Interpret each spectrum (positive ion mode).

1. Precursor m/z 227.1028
70.067 47
84.046 86
116.070 42 C5H10NO2+
122.059 15
123.057 12
123.093 10
124.076 15 C7H10NO+
125.071 45 C6H9N2O+
126.055 11 C6H8NO2+
135.092 9 C8H11N2+ loss of C2H4O4
136.076 9 C8H10NO+ loss of C2H5NO3
137.065 19
137.107 22 C8H13N2+ loss of C2H2O4
138.078 13 C7H10N2O+•
144.064 17
149.071 9 C8H9N2O+ loss of C2H6O3
150.056 16 C8H8NO2+ loss of C2H7NO2
151.087 18 C8H11N2O+ loss of C2H4O3
152.073 11
153.102 16 C8H13N2O+ loss of C2H2O3
164.072 13
166.087 14 C9H12NO2+ loss of CH3NO2
168.068 8
180.101 10
181.098 100 C9H13N2O2+ loss of CH2O2
182.096 9
209.092 13 C10H13N2O3+ loss of H2O
225.126 9
ID: Ion C10H15N2O4+, likely [M+H]+ of C10H14N2O4; structure open. RT 31 s.

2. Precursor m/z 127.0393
81.034 2 C5H5O+ loss of CH2O2
97.027 1
109.028 10 C6H5O2+ loss of H2O
127.039 100 C6H7O3+ (precursor)
ID: Composition C6H7O3+; not identified further. RT 46 s.

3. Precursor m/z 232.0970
95.049 4 C6H7O+
119.049 3 C8H7O+
131.049 3 C9H7O+
131.073 3 C9H9N+•
136.041 2
138.056 9 C7H8NO2+ loss of C6H6O
142.063 2
144.081 5 C10H10N+ loss of C3H4O3
145.089 2
151.064 17 C8H9NO2+•
152.066 4
160.076 2 C10H10NO+ loss of C3H4O2
161.083 3
172.076 2 C11H10NO+ loss of C2H4O2
175.061 3
186.093 4
188.071 24 C11H10NO2+ loss of C2H4O
188.107 7 C12H14NO+ loss of CO2
189.079 4 C11H11NO2+•
196.080 3
202.086 2 C12H12NO2+ loss of CH2O
204.102 4 C12H14NO2+ loss of CO
214.088 2
216.066 7 C12H10NO3+ loss of CH4
217.075 10
230.078 4
230.115 2
232.097 100 C13H14NO3+ (precursor)
ID: Composition C13H14NO3+; not identified further. RT 88 s.

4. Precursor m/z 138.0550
78.035 5
94.029 12 C5H4NO+ loss of C2H4O
94.063 6
95.061 10
96.045 42 C5H6NO+ loss of C2H2O
96.066 9
110.084 6
112.039 48 C5H6NO2+ loss of C2H2
120.045 100 C7H6NO+ loss of H2O
121.046 11
123.062 5
124.064 27
125.046 4
138.056 24 C7H8NO2+ (precursor)
ID: Composition C7H8NO2+; not identified further. RT 71 s.

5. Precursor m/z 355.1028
117.034 6 C8H5O+
135.044 20 C8H7O2+
145.029 16 C9H5O2+
163.039 100
164.043 8
ID: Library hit: Chlorogenic Acid; C16H18O9; [M+H]+; O=C(C=Cc1ccc(O)c(O)c1)OC1CC(O)(C(=O)O)CC(O)C1O. The isomer Cryptochlorogenic acid (O=C(C=Cc1ccc(O)c(O)c1)OC1C(O)CC(O)(C(=O)O)CC1O) fits about as well. RT 53 s.

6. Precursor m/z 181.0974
107.060 3
108.069 5
109.076 4 C6H9N2+ loss of C3H4O2
120.068 3
121.076 65 C7H9N2+ loss of C2H4O2
122.084 22 C7H10N2+•
124.051 2
125.071 3
133.076 100 C8H9N2+ loss of CH4O2
134.080 9
135.092 14 C8H11N2+ loss of CH2O2
145.075 4
149.070 2
150.079 5
151.088 2
163.087 3
ID: Composition C9H13N2O2+; not identified further. RT 61 s.

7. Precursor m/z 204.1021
93.058 2
96.045 2 C5H6NO+
106.066 4 C7H8N+ loss of C5H6O2
107.074 35 C7H9N+•
108.045 4 C6H6NO+ loss of C6H8O
108.078 4
122.060 2 C7H8NO+ loss of C5H6O
125.047 7 C6H7NO2+•
131.072 4
132.080 4 C9H10N+ loss of C3H4O2
133.088 2
134.060 7 C8H8NO+ loss of C4H6O
143.072 2
144.081 26 C10H10N+ loss of C2H4O2
145.080 3
146.062 2
146.095 6
148.075 3
158.096 30 C11H12N+ loss of CH2O2
159.102 7
160.076 4 C10H10NO+ loss of C2H4O
174.091 3
178.086 3 C10H12NO2+ loss of C2H2
186.058 3
186.090 12
187.099 9 C12H13NO+•
202.087 6
204.102 100 C12H14NO2+ (precursor)
ID: Composition C12H14NO2+; not identified further. RT 25 s.
Chance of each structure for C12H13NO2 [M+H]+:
- Cc1ccc(Cc2ccc(CO)o2)cn1 (in silico), p=0.11
- something else, p=0.89

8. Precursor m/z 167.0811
84.962 12
93.044 5 C5H5N2+ loss of C3H6O2
107.062 8
108.068 31 C6H8N2+•
121.076 100 C7H9N2+ loss of CH2O2
122.083 57
123.041 6
167.079 8
ID: Ion C8H11N2O2+, likely [M+H]+ of C8H10N2O2; structure open. RT 84 s.

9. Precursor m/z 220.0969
118.069 3
120.079 4
122.061 8 C7H8NO+ loss of C5H6O2
132.046 4
132.078 4
134.060 4 C8H8NO+ loss of C4H6O2
146.059 5
147.087 5
149.067 4
150.055 6 C8H8NO2+ loss of C4H6O
151.062 21 C8H9NO2+•
152.071 3 C8H10NO2+ loss of C4H4O
158.057 3
160.080 5
162.091 3 C10H12NO+ loss of C2H2O2
164.072 55 C9H10NO2+ loss of C3H4O
165.072 8
174.055 5 C10H8NO2+ loss of C2H6O
174.090 8
175.094 4
176.070 21 C10H10NO2+ loss of C2H4O
176.111 4
178.050 63 C9H8NO3+ loss of C3H6
179.052 4
192.104 10
205.072 3
218.081 11
220.097 100 C12H14NO3+ (precursor)
ID: Composition C12H14NO3+; not identified further. RT 56 s.

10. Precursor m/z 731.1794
135.044 3
163.039 27
164.042 2
185.022 6 C9H6NaO3+
197.041 5
215.052 12 C7H12NaO6+
359.075 4 C16H16NaO8+
377.085 100 C16H18NaO9+
378.088 20
379.091 3
429.070 3
ID: Composition C32H36NaO18+; not identified further. RT 53 s.

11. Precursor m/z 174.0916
81.034 4 C5H5O+ loss of C6H7N
91.055 2 C7H7+ loss of C4H5NO
92.051 4
93.058 3
94.066 4 C6H8N+ loss of C5H4O
103.055 3 C8H7+ loss of C3H5NO
106.066 2 C7H8N+ loss of C4H4O
107.074 19 C7H9N+•
108.076 1
115.055 2 C9H7+ loss of C2H5NO
117.059 2
120.082 2
125.047 11
126.053 2
128.058 1
130.065 11 C9H8N+ loss of C2H4O
131.073 14 C9H9N+•
132.081 9 C9H10N+ loss of C2H2O
134.061 1
144.081 54 C10H10N+ loss of CH2O
145.083 7
146.060 1
146.097 8 C10H12N+ loss of CO
147.102 2
158.060 2
158.082 1
159.070 2
174.091 100 C11H12NO+ (precursor)
ID: Composition C11H12NO+; not identified further. RT 38 s.
Chance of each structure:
- C[n+]1cccc(Cc2ccco2)c1 as [M]+ (in silico), p=0.06
- 5-(furan-2-ylmethyl)-2-methylpyridine, Cc1ccc(Cc2ccco2)cn1 as [M+H]+, p=0.04
- something else, p=0.90

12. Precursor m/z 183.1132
79.055 7
80.049 6 C5H6N+
93.046 4
96.070 7
104.049 7 C7H6N+ loss of C2H9NO2
106.061 7
107.059 18
108.069 77
109.077 100 C6H9N2+ loss of C3H6O2
111.055 5 C5H7N2O+ loss of C4H8O
118.064 6
121.077 57 C7H9N2+ loss of C2H6O2
122.083 27 C7H10N2+•
123.084 5
125.071 5 C6H9N2O+ loss of C3H6O
131.059 12
132.068 91 C8H8N2+•
133.074 18
135.093 10
137.108 7 C8H13N2+ loss of CH2O2
138.055 8 C7H8NO2+ loss of C2H7N
145.076 28
146.084 12 C9H10N2+•
147.092 72 C9H11N2+ loss of 2 H2O
148.095 8
156.063 5
164.070 11
165.101 28
ID: Ion C9H15N2O2+, likely [M+H]+ of C9H14N2O2; structure open. RT 52 s.

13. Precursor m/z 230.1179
154.064 3
172.076 7 C11H10NO+ loss of C3H6O
200.071 33 C12H10NO2+ loss of C2H6
201.073 3
214.087 3
215.094 100 C13H13NO2+•
216.098 9
230.117 57 C14H16NO2+ (precursor)
ID: Ion C14H16NO2+, likely [M+H]+ of C14H15NO2; structure open. RT 40 s.

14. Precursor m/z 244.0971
108.045 88 C6H6NO+
109.049 7
122.060 22 C7H8NO+
123.044 100 C7H7O2+
124.047 5
126.056 7 C6H8NO2+
134.061 6 C8H8NO+
244.097 76 C14H14NO3+ (precursor)
ID: Ion C14H14NO3+, likely [M+H]+ of C14H13NO3; structure open. RT 36 s.

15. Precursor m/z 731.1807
163.039 27
164.043 3
185.022 4
197.042 3
215.053 4
359.075 4
374.076 3
377.085 100 C16H18NaO9+
378.089 22
379.100 8 C16H20NaO9+
380.107 2
395.097 2
411.061 3
585.114 2
731.178 2 C32H36NaO18+ (precursor)
ID: Composition C32H36NaO18+; not identified further. RT 92 s.

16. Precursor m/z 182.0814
80.052 5
94.067 3
108.044 50 C6H6NO+ loss of C3H6O2
109.052 27 C6H7NO+•
110.060 13 C6H8NO+ loss of C3H4O2
118.066 4
120.082 3
121.081 4
122.060 17 C7H8NO+ loss of C2H4O2
123.065 7
123.091 3
124.040 4
126.055 8 C6H8NO2+ loss of C3H4O
134.059 7
134.098 3
135.095 3
136.076 100 C8H10NO+ loss of CH2O2
137.081 19
138.057 4
139.063 22 C7H9NO2+•
148.079 3
152.071 3
162.056 3
162.092 3
163.060 3
164.071 21 C9H10NO2+ loss of H2O
180.103 8
182.082 24 C9H12NO3+ (precursor)
ID: Ion C9H12NO3+, likely [M+H]+ of C9H11NO3; structure open. RT 24 s.

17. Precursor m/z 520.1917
110.085 4
123.093 10
136.075 4 C8H10NO+
163.039 20
166.096 4
167.082 10
184.108 4 C8H14N3O2+
261.124 22 C14H17N2O3+
262.126 4
273.123 5 C13H15N5O2+•
278.151 8
296.160 17 C14H22N3O4+
297.164 4
304.135 6
340.151 15
458.191 4 C22H23F3N7O+ loss of CH2O3
476.202 14 C22H25F3N7O2+ loss of CO2
477.213 5
502.181 5 C23H23F3N7O3+ loss of H2O
503.187 3
518.195 6
520.193 100 C23H25F3N7O4+ (precursor)
ID: Level 4: C23H24F3N7O4 | [M+H]+. RT 82 s.

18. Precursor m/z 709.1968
163.038 29
215.034 5 C12H7O4+
233.046 11 C12H9O5+
255.065 51 C15H11O4+
256.069 13
274.139 5
283.060 100 C16H11O5+
284.064 15
285.061 9 C12H13O8+
295.057 13
297.077 13
301.070 19
325.071 42 C18H13O6+
326.073 12
343.080 18
344.087 6
407.102 6
475.122 8
517.130 6
ID: Composition C32H37O18+; not identified further. RT 72 s.

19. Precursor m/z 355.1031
117.034 4 C8H5O+
135.044 19 C8H7O2+
145.029 15 C9H5O2+
163.039 100
164.043 8
165.053 2
ID: C16H18O9, seen as [M+H]+. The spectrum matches Chlorogenic Acid, O=C(C=Cc1ccc(O)c(O)c1)OC1CC(O)(C(=O)O)CC(O)C1O (MSI level 2). Alternative with the same formula: Cryptochlorogenic acid (O=C(C=Cc1ccc(O)c(O)c1)OC1C(O)CC(O)(C(=O)O)CC1O). RT 90 s.

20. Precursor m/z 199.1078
80.051 7 C5H6N+
107.060 17 C6H7N2+ loss of C3H8O3
108.069 46 C6H8N2+•
109.076 82 C6H9N2+ loss of C3H6O3
110.083 6
111.056 7 C5H7N2O+ loss of C4H8O2
118.061 6
119.059 3
120.070 6
121.076 72 C7H9N2+ loss of C2H6O3
122.083 8
124.065 3
125.071 26 C6H9N2O+ loss of C3H6O2
132.068 5
133.076 78 C8H9N2+ loss of CH6O3
134.083 13 C8H10N2+•
135.092 100 C8H11N2+ loss of CH2O2 + H2O
136.097 5
137.071 15 C7H9N2O+ loss of C2H6O2
138.075 3
145.076 21 C9H9N2+ loss of 3 H2O
148.063 4
151.087 20 C8H11N2O+ loss of CH4O2
152.072 4
163.087 42 C9H11N2O+ loss of 2 H2O
164.090 3
181.098 9 C9H13N2O2+ loss of H2O
199.108 6 C9H15N2O3+ (precursor)
ID: Ion C9H15N2O3+, likely [M+H]+ of C9H14N2O3; structure open. Likely class: Diazines. RT 30 s.
Chance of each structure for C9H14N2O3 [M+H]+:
- 2-Methyl-3-(2',3',4'-trihydroxybutyl)pyrazine, Cc1nccnc1CC(O)C(O)CO, p=0.36
- 4-(6-methylpyrazin-2-yl)butane-1,2,3-triol, Cc1cncc(CC(O)C(O)CO)n1, p=0.17
- something else, p=0.47

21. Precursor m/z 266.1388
117.035 5 C8H5O+
135.044 20 C8H7O2+ from *C=Cc1ccc(O)c(O)c1
145.029 16 C9H5O2+
163.039 100
164.043 8
207.065 99 C11H11O4+ from *CCOC(=O)C=Cc1ccc(O)c(O)c1
208.069 7
ID: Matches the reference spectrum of Caffeoylcholine. Formula C14H20NO4, ion [M]+, structure C[N+](C)(C)CCOC(=O)C=Cc1ccc(O)c(O)c1. No standard was run, so an isomer is possible. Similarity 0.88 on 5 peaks. RT 61 s.

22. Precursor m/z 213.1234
107.061 12 C6H7N2+
108.069 15 C6H8N2+•
109.076 5 C6H9N2+
110.083 6
120.068 14 C7H8N2+•
121.077 16 C7H9N2+ loss of C3H8O3
122.084 37 C7H10N2+•
123.093 100 C7H11N2+ loss of C3H6O3
124.096 5
132.072 7
133.076 18 C8H9N2+ loss of C2H8O3
134.084 29 C8H10N2+•
135.092 83 C8H11N2+ loss of C2H6O3
136.098 9
139.086 9 C7H11N2O+ loss of C3H6O2
144.066 7 C6H10NO3+ loss of C4H7N
147.091 64 C9H11N2+ loss of CH6O3
148.097 14
149.108 89 C9H13N2+ loss of CH2O2 + H2O
150.110 6
151.088 25
152.092 5
159.092 11 C10H11N2+ loss of 3 H2O
165.104 10
177.103 52 C10H13N2O+ loss of 2 H2O
195.113 10 C10H15N2O2+ loss of H2O
201.077 11
213.124 12 C10H17N2O3+ (precursor)
ID: Ion C10H17N2O3+, likely [M+H]+ of C10H16N2O3; structure open. RT 57 s.
Chance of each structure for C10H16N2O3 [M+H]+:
- 4-(5,6-dimethylpyrazin-2-yl)butane-1,2,3-triol, Cc1ncc(CC(O)C(O)CO)nc1C, p=0.13
- Cc1cnc(C)c(CC(O)C(O)CO)n1 (in silico), p=0.06
- Cc1cnc(CC(O)C(O)CO)c(C)n1 (in silico), p=0.03
- something else, p=0.78

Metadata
Organism: Coffea arabica
Instrument: maXis
Run details: latitude and longitude as deposited: 32.87 N, 117.23 W; method: C18 reverse phase UHPLC, maXis Impact HD, ESI positive; material: brewed liquid coffee; coffee form: ground; extract: ethanol-water (9:1)
Project: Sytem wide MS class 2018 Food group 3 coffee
Keywords: coffee, food, GFOP
